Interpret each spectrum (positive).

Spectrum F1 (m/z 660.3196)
S > 50 %: [660.320 [C27H46N7O12+ precursor]]
M 15–50 %: [133.061 [C4H9N2O3+]]
W ≤ 15 %: [84.044 [C4H6NO+]	86.097 [C5H12N+]	129.065 [C5H9N2O2+]	129.103 [C6H13N2O+]	130.050 [C5H8NO3+]	147.076 [C5H11N2O3+]	148.060 [C5H10NO4+]	157.098 [C7H13N2O2+]	171.114	182.046	198.090	216.099	226.084	241.083	244.095	245.097	258.109	259.093 [C10H15N2O6+]	276.121	288.195	374.121 [C14H20N3O9+]	385.208	391.149	392.150	485.274	490.217	507.266	513.269	514.268	547.232 [C25H33N5O9+•]	642.313 [C27H44N7O11+ loss of H2O]	643.302	657.327	658.331]
-> Ion C27H46N7O12+, likely [M+H]+ of C27H45N7O12; structure open. Class: Polypeptides. Retention time: 2.1 min.

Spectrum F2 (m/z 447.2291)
S > 50 %: [86.097 [C5H12N+]	316.189	342.187	447.229 [C19H35N4O6S+ precursor]]
M 15–50 %: [104.053 [C4H10NS+]	110.071 [C5H8N3+]	147.078	183.150 [C10H19N2O+]	201.107 [C9H17N2OS+]	211.147	219.134 [C9H19N2O4+]	229.103	230.142 [C14H18N2O+•]	366.204 [C18H28N3O5+ loss of CH7NOS]	378.204 [C19H28N3O5+ loss of H7NOS]	396.217]
W ≤ 15 %: [84.045 [C4H6NO+]	84.080 [C5H10N+]	102.056 [C4H8NO2+]	116.071 [C5H10NO2+]	129.104	130.052 [C8H6N2+•]	140.073	173.130	181.098 [C9H13N2O2+]	207.116	217.124 [C14H17O2+]	236.125 [C8H18N3O5+]	247.113 [C10H19N2O3S+]	253.118 [C12H17N2O4+]	317.193	343.189	361.684	379.687	414.227	432.234]
-> Ion C19H35N4O6S+, likely [M+H]+ of C19H34N4O6S; structure open. Retention time: 2.2 min.
Possible structures for C19H34N4O6S [M+H]+ (probability): 0.08 CSCCC(N)C(=O)N1CCCC1C(=O)NC(CC(C)C)C(=O)NC(CO)C(=O)O (in silico); 0.07 CCC(C)C(NC(=O)C1CCCN1C(=O)C(N)CCSC)C(=O)NC(CO)C(=O)O (in silico); 0.85 none of these

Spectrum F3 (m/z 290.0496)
S > 50 %: [244.043 [C13H10NO2S+ loss of CH2O2]	290.050 [C14H12NO4S+ precursor]]
M 15–50 %: [216.011 [C11H6NO2S+ loss of C3H6O2]]
W ≤ 15 %: [86.097	110.071	116.071	130.030	133.030	144.041	155.074	160.022	160.042	172.034	182.065	183.087	185.046	188.994	189.101	199.020	199.059	203.016 [C11H7O2S+ loss of C3H5NO2]	210.055 [C13H8NO2+ loss of CH4O2S]	217.021	218.015	223.159	227.017 [C13H7O2S+ loss of CH5NO2]	229.016	245.046	246.047	251.147	263.097]
-> Ion C14H12NO4S+, likely [M+H]+ of C14H11NO4S; structure open. Retention time: 3.2 min.

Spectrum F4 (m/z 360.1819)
S > 50 %: [270.151 [C17H20NO2+ loss of C3H6O3]	300.161 [C18H22NO3+ loss of C2H4O2]	360.183]
M 15–50 %: [103.039 [C4H7O3+]	156.080 [C11H10N+]	168.082 [C12H10N+]	258.151 [C16H20NO2+]	282.149 [C18H20NO2+ loss of C2H6O3]	283.154	296.166 [C19H22NO2+ loss of CH2O2 + H2O]]
W ≤ 15 %: [84.046	143.081	155.072	156.056	157.090 [C11H11N+•]	158.094	167.076	180.081 [C13H10N+]	181.089 [C13H11N+•]	182.098 [C13H12N+]	183.086	184.078	184.113 [C13H14N+]	198.091 [C13H12NO+]	202.123 [C13H16NO+]	212.109	214.080	224.186	244.128	254.151 [C14H22O4+•]	271.143 [C13H21NO5+•]	301.168 [C18H23NO3+•]	314.174 [C19H24NO3+ loss of CH2O2]	324.165	342.174	358.179]
-> Ion C20H26NO5+, likely [M+H]+ of C20H25NO5; structure open. Retention time: 3.2 min.

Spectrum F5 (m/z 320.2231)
S > 50 %: [120.081 [C8H10N+ phenylalanine immonium]	166.088 [C9H12NO2+ (piece *NC(Cc1ccccc1)C(=O)O)]]
W ≤ 15 %: [121.083	167.090]
-> [M+H]+ of Phe-C10:0 (C19H29NO3); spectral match. c1(CC(NC(=O)CCCCCCCCC)C(=O)O)ccccc1. Retention time: 4.6 min.

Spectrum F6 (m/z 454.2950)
S > 50 %: [313.277]
W ≤ 15 %: [118.095	118.924	123.114	154.019	155.016	180.037	198.054	200.867	215.142 [C15H19O+]	215.993	216.061	249.086	257.008	258.881	264.032	271.148	282.292	305.185	314.241	314.279	315.286	334.818	354.129	368.760	378.116	379.993	388.255	393.236	396.841	399.181	400.252	405.042	425.100	436.306	454.292 [C21H45NO7P+ precursor]]
-> LPE 16:0, C21H44NO7P, [M+H]+; lysophosphatidylethanolamine by its class-specific fragments. Retention time: 4.7 min.

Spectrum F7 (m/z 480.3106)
S > 50 %: [339.289 [C21H39O3+]]
M 15–50 %: [340.295]
W ≤ 15 %: [85.102 [C6H13+]	97.064	97.101 [C7H13+]	98.985 [H4O4P+]	125.032	130.071	147.070	149.074	166.083	179.978	180.970	193.038	198.015	216.059	225.950	226.114	244.212	265.254 [C18H33O+]	306.883	308.296 [C20H38NO+]	309.290	312.850	322.184	339.224	351.134	374.670	375.996	380.116	397.179	398.145	411.857	419.252	468.211	470.132]
-> Level 3: LPE 18:1 | C23H46NO7P | [M+H]+. Retention time: 4.9 min.

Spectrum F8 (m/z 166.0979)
S > 50 %: [124.087 [C6H10N3+ loss of C2H2O]	166.098 [C8H12N3O+ precursor]]
M 15–50 %: [120.081]
W ≤ 15 %: [107.058	108.055	125.071 [C6H9N2O+ loss of C2H3N]	125.088	148.086 [C8H10N3+ loss of H2O]	149.110]
-> Ion C8H12N3O+, likely [M+H]+ of C8H11N3O; structure open. Class: Organonitrogen compounds. Retention time: 8.7 min.
Possible structures for C8H11N3O [M+H]+ (probability): 0.05 N-(4,6-dimethylpyrimidin-2-yl)acetamide, CC(=O)Nc1nc(C)cc(C)n1; 0.05 N-(2,5-dimethylpyrimidin-4-yl)acetamide, CC(=O)Nc1nc(C)ncc1C (in silico); 0.90 none of these

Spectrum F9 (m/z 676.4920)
S > 50 %: [535.473 [C34H63O4+]]
M 15–50 %: [536.477]
W ≤ 15 %: [135.117	280.263 [C18H34NO+]	299.263	537.480]
-> PE 31:1, C36H70NO8P, [M+H]+; phosphatidylethanolamine by its class-specific fragments. Retention time: 8.9 min.

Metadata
Sample origin: Escherichia coli
Mass spectrometer: maXis 4G
Preparation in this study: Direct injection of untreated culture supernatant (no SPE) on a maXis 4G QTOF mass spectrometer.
Method: direct injection, maXis 4G
Setting: American Gut bloom isolates
Extract: untreated, no SPE
Material: culture supernatant
Project: AMG Bloom Attack untreated supernatant
Keywords: bloom, bacteria, cultures
Repository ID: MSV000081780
